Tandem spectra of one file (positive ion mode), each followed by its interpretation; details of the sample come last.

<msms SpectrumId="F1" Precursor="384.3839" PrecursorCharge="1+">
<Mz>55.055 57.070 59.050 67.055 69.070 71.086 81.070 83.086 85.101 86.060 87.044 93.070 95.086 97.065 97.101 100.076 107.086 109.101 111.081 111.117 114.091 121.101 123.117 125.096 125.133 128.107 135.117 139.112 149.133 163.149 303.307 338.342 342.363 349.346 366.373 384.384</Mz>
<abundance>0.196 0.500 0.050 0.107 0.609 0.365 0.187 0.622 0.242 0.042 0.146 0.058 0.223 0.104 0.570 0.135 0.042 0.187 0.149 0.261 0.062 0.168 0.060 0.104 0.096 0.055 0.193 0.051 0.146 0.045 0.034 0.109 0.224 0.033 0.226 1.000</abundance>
<label>"C4H7+" "C4H9+" "C3H7O+" "C5H7+" "C5H9+" "C5H11+" "C6H9+" "C6H11+" "C6H13+" "C4H8NO+" "C4H7O2+" "C7H9+" "C7H11+" "C6H9O+" "C7H13+" "C5H10NO+" "C8H11+" "C8H13+" "C7H11O+" "C8H15+" "C6H12NO+" "" "C9H15+" "" "C9H17+" "C7H14NO+" "C10H15+" "C9H15O+" "C11H17+" "C12H19+" "" "C22H44NO+ (loss of C2H6O)" "" "C24H45O+ (loss of H2O + NH3)" "C24H48NO+ (loss of H2O)" "precursor"</label>
</msms>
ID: The ion is C24H50NO2+. Estimated probability 0.93. It comes off at 400 s.

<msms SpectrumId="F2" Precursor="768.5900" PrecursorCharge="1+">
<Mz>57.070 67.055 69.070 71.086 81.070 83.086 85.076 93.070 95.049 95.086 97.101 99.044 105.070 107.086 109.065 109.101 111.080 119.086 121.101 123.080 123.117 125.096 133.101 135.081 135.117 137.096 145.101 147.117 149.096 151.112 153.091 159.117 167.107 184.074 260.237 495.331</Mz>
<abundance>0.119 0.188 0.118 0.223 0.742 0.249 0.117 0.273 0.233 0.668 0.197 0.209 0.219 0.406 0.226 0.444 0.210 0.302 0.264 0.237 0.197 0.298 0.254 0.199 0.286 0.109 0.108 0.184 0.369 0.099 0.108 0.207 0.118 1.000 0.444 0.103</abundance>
<label>"C4H9+" "C5H7+" "C5H9+" "C5H11+" "C6H9+" "C6H11+" "" "C7H9+" "C6H7O+" "C7H11+" "C7H13+" "C5H7O2+" "C8H9+" "C8H11+" "C7H9O+" "C8H13+" "C7H11O+" "C9H11+" "" "" "C9H15+" "" "" "C9H11O+" "C10H15+" "C9H13O+" "C11H13+" "C11H15+" "C10H13O+" "C10H15O+" "C9H13O2+" "C12H15+" "C10H15O2+" "C5H15NO4P+" "C18H30N+" ""</label>
</msms>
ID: [M+H]+ of PC O-36:4, C44H82NO7P (rule-based lipid annotation). It comes off at 410 s.

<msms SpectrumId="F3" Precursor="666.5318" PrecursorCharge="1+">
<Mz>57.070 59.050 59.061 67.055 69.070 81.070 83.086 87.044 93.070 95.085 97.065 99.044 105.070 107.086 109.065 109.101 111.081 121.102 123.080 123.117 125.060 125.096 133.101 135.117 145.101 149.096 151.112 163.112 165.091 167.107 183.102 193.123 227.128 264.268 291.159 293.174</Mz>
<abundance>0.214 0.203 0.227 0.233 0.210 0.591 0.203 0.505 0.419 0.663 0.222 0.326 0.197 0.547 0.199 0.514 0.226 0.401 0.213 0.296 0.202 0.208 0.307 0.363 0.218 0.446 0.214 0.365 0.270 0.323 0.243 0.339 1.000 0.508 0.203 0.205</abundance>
<label>"C4H9+" "C3H7O+" "" "C5H7+" "C5H9+" "C6H9+" "C6H11+" "C4H7O2+" "C7H9+" "C7H11+" "C6H9O+" "C5H7O2+" "C8H9+" "C8H11+" "C7H9O+" "C8H13+" "C7H11O+" "" "" "C9H15+" "C7H9O2+" "" "" "C10H15+" "C11H13+" "C10H13O+" "C10H15O+" "C11H15O+" "C10H13O2+" "C10H15O2+" "C10H15O3+" "C12H17O2+" "C12H19O4+" "C18H34N+" "C17H23O4+" "C17H25O4+"</label>
</msms>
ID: The ion is C39H72NO7+. Estimated probability 0.90. It comes off at 419 s.

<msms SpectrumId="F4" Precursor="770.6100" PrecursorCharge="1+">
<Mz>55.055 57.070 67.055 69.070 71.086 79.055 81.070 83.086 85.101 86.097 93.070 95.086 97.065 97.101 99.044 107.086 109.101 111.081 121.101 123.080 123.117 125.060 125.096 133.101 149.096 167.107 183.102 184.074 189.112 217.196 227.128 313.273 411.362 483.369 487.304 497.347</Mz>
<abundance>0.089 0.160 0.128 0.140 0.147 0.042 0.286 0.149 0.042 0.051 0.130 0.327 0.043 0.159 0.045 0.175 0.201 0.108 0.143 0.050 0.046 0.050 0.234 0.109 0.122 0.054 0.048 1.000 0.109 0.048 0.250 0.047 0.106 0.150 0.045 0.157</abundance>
<label>"C4H7+" "C4H9+" "C5H7+" "C5H9+" "C5H11+" "C6H7+" "C6H9+" "C6H11+" "C6H13+" "C5H12N+" "C7H9+" "C7H11+" "C6H9O+" "C7H13+" "C5H7O2+" "C8H11+" "C8H13+" "C7H11O+" "" "" "C9H15+" "C7H9O2+" "" "" "C10H13O+" "C10H15O2+" "C10H15O3+" "C5H15NO4P+" "C9H17O4+" "C16H25+" "C12H19O4+" "C19H37O3+" "C29H47O+" "" "" ""</label>
</msms>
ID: Lipid: PC O-36:3 (C44H84NO7P, [M+H]+). Sum composition; the individual chains are not resolved. It comes off at 422 s.

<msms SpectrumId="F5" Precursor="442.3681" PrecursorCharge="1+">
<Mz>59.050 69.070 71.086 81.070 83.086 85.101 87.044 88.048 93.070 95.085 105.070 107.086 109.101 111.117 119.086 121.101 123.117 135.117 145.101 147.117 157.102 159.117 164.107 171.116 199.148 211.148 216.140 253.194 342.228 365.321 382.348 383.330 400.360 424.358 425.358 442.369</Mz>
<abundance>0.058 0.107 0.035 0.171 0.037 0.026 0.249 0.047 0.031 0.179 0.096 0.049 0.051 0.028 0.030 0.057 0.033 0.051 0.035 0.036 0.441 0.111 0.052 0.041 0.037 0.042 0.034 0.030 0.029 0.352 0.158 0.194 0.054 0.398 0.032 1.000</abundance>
<label>"C3H7O+" "C5H9+" "C5H11+" "C6H9+" "C6H11+" "C6H13+" "C4H7O2+" "" "C7H9+" "C7H11+" "C8H9+" "C8H11+" "C8H13+" "C8H15+" "C9H11+" "" "C9H15+" "C10H15+" "C11H13+" "C11H15+" "C12H13+" "C12H15+" "C10H14NO+" "C13H15+" "C15H19+" "C16H19+" "C14H18NO+" "C19H25+" "" "C27H41+ (loss of C2H7NO2)" "C27H44N+ (loss of C2H4O2)" "C27H43O+ (loss of C2H5NO)" "" "C29H46NO+ (loss of H2O)" "" "precursor"</label>
</msms>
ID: The ion is C29H48NO2+. Estimated probability 0.92. It comes off at 422 s.

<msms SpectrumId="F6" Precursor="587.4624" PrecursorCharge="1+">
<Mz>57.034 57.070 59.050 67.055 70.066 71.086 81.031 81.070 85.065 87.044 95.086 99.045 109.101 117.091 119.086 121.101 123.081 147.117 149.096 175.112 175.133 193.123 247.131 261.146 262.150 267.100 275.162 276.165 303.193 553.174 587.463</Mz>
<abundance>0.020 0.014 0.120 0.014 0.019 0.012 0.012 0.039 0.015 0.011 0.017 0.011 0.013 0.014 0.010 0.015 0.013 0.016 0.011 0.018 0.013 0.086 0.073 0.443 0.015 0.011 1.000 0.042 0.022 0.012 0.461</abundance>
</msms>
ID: Not annotated. It comes off at 431 s.

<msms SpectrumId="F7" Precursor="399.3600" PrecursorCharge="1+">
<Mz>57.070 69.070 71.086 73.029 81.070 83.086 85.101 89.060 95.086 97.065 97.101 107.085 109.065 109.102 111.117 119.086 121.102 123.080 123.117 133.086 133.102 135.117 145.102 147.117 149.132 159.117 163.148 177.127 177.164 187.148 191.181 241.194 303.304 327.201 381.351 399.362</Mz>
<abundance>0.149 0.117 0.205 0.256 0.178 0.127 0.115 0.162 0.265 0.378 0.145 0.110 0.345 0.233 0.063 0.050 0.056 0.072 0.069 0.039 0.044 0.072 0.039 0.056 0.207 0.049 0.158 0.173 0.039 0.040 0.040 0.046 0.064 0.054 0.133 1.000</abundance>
<label>"C4H9+" "C5H9+" "C5H11+" "" "C6H9+" "C6H11+" "C6H13+" "" "C7H11+" "C6H9O+" "C7H13+" "C8H11+" "C7H9O+" "C8H13+" "C8H15+" "C9H11+" "" "" "C9H15+" "" "" "C10H15+" "C11H13+" "C11H15+" "C11H17+" "C12H15+" "C12H19+" "C12H17O+" "C13H21+" "C14H19+" "C14H23+" "C18H25+" "C22H39+ (loss of C6H8O)" "" "C28H45+ (loss of H2O)" "precursor"</label>
</msms>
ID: Likely formula C28H46O ([M+H]+, ion C28H47O+). Estimated probability 0.92. It comes off at 436 s.
Ranked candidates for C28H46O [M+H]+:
- campest-4-en-3-one, CC(C)C(C)CCC(C)C1CCC2C3CCC4=CC(=O)CCC4(C)C3CCC12C 0.08
- CC(C)CCCC(C)C1CCC2C3C(C)C=C4CC(=O)CCC4(C)C3CCC12C 0.04
- other 0.88

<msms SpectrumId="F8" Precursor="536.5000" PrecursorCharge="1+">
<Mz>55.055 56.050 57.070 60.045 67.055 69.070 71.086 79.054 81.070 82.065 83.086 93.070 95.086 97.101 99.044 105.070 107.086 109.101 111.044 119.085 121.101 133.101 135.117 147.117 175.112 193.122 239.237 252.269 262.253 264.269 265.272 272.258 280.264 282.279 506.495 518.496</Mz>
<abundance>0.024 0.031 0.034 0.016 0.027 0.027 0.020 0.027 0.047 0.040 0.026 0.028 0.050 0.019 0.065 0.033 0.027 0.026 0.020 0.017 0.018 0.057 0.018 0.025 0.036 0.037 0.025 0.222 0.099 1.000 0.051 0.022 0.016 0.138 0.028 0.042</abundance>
<label>"" "" "" "" "" "" "" "" "C6H9+" "" "" "" "C7H11+" "" "C5H7O2+" "" "" "" "" "" "" "" "" "" "" "" "" "C17H34N+" "C18H32N+" "C18H34N+" "" "" "" "C18H36NO+" "" "C34H64NO2+ (loss of H2O)"</label>
</msms>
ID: Likely formula C34H65NO3 ([M+H]+, ion C34H66NO3+). Estimated probability 0.93. It comes off at 437 s.

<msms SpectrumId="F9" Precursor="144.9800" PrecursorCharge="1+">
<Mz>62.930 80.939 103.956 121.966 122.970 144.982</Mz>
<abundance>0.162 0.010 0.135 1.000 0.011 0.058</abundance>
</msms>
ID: Unknown. It comes off at 440 s.

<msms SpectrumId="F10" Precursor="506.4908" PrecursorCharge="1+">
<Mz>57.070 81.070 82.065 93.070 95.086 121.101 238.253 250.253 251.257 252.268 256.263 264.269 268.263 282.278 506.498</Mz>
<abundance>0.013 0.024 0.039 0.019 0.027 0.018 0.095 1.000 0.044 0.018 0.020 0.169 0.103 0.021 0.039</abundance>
<label>"" "" "" "" "" "" "C16H32N+" "C17H32N+" "" "" "" "C18H34N+" "C17H34NO+" "" "precursor"</label>
</msms>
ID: Likely formula C33H65NO3 ([M+H-H2O]+, ion C33H64NO2+). Class: Sphingolipids. Estimated probability 0.99. It comes off at 440 s.

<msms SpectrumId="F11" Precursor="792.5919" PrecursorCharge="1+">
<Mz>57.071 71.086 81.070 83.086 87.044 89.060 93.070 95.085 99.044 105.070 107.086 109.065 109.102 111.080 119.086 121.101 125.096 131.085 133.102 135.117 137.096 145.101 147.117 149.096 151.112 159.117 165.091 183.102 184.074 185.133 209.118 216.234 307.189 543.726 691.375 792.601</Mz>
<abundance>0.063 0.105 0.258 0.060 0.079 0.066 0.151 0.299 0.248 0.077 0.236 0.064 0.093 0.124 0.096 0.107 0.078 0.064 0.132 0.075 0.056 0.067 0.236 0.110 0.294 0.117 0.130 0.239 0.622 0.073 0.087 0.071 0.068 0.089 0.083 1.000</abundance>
<label>"C4H9+" "C5H11+" "C6H9+" "C6H11+" "C4H7O2+" "" "C7H9+" "C7H11+" "C5H7O2+" "C8H9+" "C8H11+" "C7H9O+" "C8H13+" "C7H11O+" "C9H11+" "" "" "C10H11+" "" "C10H15+" "C9H13O+" "C11H13+" "C11H15+" "C10H13O+" "C10H15O+" "C12H15+" "C10H13O2+" "C10H15O3+" "C5H15NO4P+" "C14H17+" "C12H17O3+" "" "C18H27O4+" "" "" ""</label>
</msms>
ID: ether phosphatidylcholine; PC O-38:6; C46H82NO7P; [M+H]+. Only the total of carbons and double bonds is known. It comes off at 441 s.

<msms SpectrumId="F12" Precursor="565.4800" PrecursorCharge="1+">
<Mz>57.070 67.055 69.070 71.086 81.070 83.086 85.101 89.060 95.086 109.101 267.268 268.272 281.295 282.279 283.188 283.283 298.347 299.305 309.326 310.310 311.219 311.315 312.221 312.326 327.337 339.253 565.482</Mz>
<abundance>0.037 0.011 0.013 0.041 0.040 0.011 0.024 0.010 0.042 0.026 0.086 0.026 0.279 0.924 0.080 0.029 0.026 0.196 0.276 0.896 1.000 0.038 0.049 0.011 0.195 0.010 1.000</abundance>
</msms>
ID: Unknown. It comes off at 442 s.

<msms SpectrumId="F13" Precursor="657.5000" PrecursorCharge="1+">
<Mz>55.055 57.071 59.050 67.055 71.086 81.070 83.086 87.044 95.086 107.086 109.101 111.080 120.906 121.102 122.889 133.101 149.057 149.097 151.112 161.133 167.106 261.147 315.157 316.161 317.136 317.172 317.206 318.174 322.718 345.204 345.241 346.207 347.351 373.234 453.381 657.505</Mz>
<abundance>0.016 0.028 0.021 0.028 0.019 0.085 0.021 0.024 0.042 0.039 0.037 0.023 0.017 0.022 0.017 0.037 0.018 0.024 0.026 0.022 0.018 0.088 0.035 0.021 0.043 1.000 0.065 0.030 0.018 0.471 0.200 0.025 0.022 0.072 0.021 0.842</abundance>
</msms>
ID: No confident match or formula. It comes off at 443 s.

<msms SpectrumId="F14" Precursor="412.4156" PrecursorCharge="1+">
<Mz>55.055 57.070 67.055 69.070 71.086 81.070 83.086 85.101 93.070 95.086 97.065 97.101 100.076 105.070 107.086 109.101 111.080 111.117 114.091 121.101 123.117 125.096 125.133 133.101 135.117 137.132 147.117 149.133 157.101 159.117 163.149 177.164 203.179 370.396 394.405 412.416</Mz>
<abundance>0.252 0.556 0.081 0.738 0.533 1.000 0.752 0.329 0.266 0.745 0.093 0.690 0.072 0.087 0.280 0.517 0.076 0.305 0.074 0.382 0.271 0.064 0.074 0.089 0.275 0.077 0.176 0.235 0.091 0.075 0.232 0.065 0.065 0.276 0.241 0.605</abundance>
<label>"C4H7+" "C4H9+" "C5H7+" "C5H9+" "C5H11+" "C6H9+" "C6H11+" "C6H13+" "C7H9+" "C7H11+" "C6H9O+" "C7H13+" "C5H10NO+" "C8H9+" "C8H11+" "C8H13+" "C7H11O+" "C8H15+" "C6H12NO+" "" "C9H15+" "" "C9H17+" "" "C10H15+" "C10H17+" "C11H15+" "C11H17+" "" "" "C12H19+" "C13H21+" "C15H23+" "" "C26H52NO+ (loss of H2O)" "precursor"</label>
</msms>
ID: Ion formula probably C26H54NO2+. Estimated probability 0.81. It comes off at 446 s.

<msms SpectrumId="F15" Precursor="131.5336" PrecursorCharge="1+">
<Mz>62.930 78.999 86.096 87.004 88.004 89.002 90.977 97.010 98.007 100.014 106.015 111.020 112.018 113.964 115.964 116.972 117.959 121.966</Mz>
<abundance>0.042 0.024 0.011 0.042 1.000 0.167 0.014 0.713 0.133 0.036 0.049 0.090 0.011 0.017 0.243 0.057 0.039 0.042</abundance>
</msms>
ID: No annotation. It comes off at 450 s.

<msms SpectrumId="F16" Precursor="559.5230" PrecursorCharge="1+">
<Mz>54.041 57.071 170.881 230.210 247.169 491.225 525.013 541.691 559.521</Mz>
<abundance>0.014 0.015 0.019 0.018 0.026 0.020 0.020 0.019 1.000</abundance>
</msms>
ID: No annotation. It comes off at 451 s.

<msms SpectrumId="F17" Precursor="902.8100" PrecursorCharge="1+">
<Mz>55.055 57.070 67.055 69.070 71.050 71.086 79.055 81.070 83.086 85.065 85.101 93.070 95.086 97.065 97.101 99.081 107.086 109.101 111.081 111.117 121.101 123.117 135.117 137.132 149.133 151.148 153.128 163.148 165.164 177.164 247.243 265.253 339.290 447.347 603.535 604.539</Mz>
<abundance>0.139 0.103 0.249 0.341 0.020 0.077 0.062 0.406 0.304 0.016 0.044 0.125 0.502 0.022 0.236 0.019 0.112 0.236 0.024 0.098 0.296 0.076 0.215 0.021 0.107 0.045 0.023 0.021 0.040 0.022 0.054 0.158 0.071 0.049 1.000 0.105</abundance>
<label>"C4H7+" "C4H9+" "C5H7+" "C5H9+" "" "C5H11+" "C6H7+" "C6H9+" "C6H11+" "" "C6H13+" "C7H9+" "C7H11+" "" "C7H13+" "" "C8H11+" "C8H13+" "" "C8H15+" "" "C9H15+" "C10H15+" "" "C11H17+" "C11H19+" "" "" "C12H21+" "" "C18H31+" "C18H33O+" "C21H39O3+" "C28H47O4+" "C39H71O4+" ""</label>
</msms>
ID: Likely formula C57H104O6 ([M+NH4]+, ion C57H108NO6+). Estimated probability 0.99. It comes off at 453 s.

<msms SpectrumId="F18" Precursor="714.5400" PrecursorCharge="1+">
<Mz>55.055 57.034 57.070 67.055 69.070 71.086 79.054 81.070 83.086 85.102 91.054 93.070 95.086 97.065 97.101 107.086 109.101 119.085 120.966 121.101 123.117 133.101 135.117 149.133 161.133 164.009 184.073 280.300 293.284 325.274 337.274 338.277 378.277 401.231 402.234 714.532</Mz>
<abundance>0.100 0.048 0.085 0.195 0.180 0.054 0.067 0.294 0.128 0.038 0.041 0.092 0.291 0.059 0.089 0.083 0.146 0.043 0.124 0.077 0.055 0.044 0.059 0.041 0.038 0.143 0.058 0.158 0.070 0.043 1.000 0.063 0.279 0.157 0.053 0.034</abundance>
<label>"C4H7+" "C3H5O+" "C4H9+" "C5H7+" "C5H9+" "C5H11+" "C6H7+" "C6H9+" "C6H11+" "" "C7H7+" "C7H9+" "C7H11+" "C6H9O+" "C7H13+" "C8H11+" "C8H13+" "C9H11+" "" "" "C9H15+" "" "C10H15+" "C11H17+" "" "" "C5H15NO4P+" "C19H38N+" "C20H37O+" "C20H37O3+" "C21H37O3+" "" "" "C20H36NO5P+•" "" ""</label>
</msms>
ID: The ion is C40H77NO7P+. Estimated probability 0.98. It comes off at 460 s.

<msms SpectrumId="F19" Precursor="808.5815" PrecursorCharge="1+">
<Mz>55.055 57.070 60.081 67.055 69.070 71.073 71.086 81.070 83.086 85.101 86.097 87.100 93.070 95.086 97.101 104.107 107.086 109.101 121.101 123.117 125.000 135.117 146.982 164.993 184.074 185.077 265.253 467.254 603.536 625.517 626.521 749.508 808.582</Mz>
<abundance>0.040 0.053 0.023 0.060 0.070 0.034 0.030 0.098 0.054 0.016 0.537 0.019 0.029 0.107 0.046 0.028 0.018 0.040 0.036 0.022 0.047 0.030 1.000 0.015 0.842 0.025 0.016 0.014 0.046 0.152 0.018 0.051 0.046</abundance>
<label>"" "C4H9+" "" "C5H7+" "C5H9+" "" "" "C6H9+" "C6H11+" "" "C5H12N+" "" "" "C7H11+" "C7H13+" "" "" "C8H13+" "" "" "" "" "C2H5NaO4P+" "" "" "" "" "" "" "" "" "C41H75NaO8P+ (loss of C3H9N)" "precursor"</label>
</msms>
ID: Ion formula probably C44H84NNaO8P+. Estimated probability 0.52. It comes off at 462 s.

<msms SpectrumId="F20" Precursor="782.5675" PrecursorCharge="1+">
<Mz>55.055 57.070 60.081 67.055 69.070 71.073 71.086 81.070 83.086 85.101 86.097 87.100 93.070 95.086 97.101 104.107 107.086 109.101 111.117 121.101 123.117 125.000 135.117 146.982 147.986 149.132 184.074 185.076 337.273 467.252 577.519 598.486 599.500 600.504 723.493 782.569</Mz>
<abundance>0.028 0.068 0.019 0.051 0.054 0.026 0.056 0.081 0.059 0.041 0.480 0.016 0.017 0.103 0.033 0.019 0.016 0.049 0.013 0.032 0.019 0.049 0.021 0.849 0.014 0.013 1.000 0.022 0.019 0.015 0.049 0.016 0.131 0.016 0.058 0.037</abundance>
<label>"" "C4H9+" "" "C5H7+" "C5H9+" "" "C5H11+" "C6H9+" "C6H11+" "C6H13+" "C5H12N+" "" "" "C7H11+" "" "" "" "C8H13+" "" "" "" "" "" "C2H5NaO4P+" "" "" "" "" "" "" "" "" "C37H68NaO4+" "" "C39H73NaO8P+ (loss of C3H9N)" "precursor"</label>
</msms>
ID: The ion is C42H82NNaO8P+. Estimated probability 0.95. It comes off at 463 s.

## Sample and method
Species: Homo sapiens
Mass spectrometer: Q Exactive
Material: vagina
Clinical group: healthy
Method: C18 positive ESI, Q Exactive
Extract: ethanol-water (9:1)
Study: Amerindians UrbanizationGradient
